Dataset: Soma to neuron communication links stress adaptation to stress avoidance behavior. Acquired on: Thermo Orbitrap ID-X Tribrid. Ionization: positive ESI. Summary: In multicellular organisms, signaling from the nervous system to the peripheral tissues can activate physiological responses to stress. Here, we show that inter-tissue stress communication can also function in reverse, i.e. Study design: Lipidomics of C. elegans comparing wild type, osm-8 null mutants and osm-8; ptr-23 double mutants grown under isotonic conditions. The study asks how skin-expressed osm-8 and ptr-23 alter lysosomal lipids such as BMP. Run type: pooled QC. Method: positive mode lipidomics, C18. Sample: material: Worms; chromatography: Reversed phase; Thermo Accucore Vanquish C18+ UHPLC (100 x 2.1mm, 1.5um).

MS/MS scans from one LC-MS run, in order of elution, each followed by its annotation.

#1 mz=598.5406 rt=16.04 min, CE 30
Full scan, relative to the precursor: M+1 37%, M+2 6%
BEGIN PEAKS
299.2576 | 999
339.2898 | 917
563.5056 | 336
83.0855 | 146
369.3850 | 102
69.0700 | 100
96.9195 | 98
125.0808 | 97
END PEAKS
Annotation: [M+NH4]+ of DG 15:0_18:1, C36H68O5 (rule-based lipid annotation).
Peak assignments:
- m/z 69.0700 C5H9+
- m/z 83.0855 C6H11+
- m/z 299.2576 C18H35O3+

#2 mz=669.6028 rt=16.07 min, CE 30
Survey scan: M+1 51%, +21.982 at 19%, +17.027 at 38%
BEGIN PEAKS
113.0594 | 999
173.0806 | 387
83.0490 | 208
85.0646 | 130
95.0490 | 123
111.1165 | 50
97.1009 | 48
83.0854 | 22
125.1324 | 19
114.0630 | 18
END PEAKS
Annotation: Likely formula C41H80O6 ([M+H]+, ion C41H81O6+). (p = 0.78).
Peak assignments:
- m/z 83.0490 C5H7O+
- m/z 85.0646 C5H9O+
- m/z 95.0490 C6H7O+
- m/z 97.1009 C7H13+
- m/z 111.1165 C8H15+
- m/z 113.0594 C6H9O2+
- m/z 173.0806 C8H13O4+

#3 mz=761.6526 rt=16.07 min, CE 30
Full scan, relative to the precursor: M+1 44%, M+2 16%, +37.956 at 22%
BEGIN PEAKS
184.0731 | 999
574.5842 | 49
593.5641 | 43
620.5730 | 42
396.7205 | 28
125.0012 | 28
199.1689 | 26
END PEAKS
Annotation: Lipid: SM 38:0;O2 (C43H89N2O6P, [M+H]+).
Peak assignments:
- m/z 184.0731 C5H15NO4P+
- m/z 593.5641 C42H73O+
- m/z 620.5730 C36H79NO4P+

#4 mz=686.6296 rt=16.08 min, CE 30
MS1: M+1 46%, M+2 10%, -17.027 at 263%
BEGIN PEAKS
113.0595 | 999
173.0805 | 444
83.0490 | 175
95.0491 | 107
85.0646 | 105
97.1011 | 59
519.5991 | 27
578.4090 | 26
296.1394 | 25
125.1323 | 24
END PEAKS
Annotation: Best ion formula, uncertain: C41H84NO6+. This ion alone may not settle the call. (p = 0.81).
Peak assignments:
- m/z 83.0490 C5H7O+
- m/z 85.0646 C5H9O+
- m/z 95.0491 C6H7O+
- m/z 97.1011 C7H13+
- m/z 113.0595 C6H9O2+
- m/z 173.0805 C8H13O4+

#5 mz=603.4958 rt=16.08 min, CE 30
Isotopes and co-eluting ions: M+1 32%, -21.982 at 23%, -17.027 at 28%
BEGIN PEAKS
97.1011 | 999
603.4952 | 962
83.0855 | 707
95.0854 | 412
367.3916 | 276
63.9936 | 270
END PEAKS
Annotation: Best ion formula, uncertain: C36H68NaO5+.
Peak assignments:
- m/z 63.9936 C4O+•
- m/z 83.0855 C6H11+
- m/z 95.0854 C7H11+
- m/z 97.1011 C7H13+
- m/z 367.3916 C25H51O+
- m/z 603.4952 C36H68NaO5+ precursor
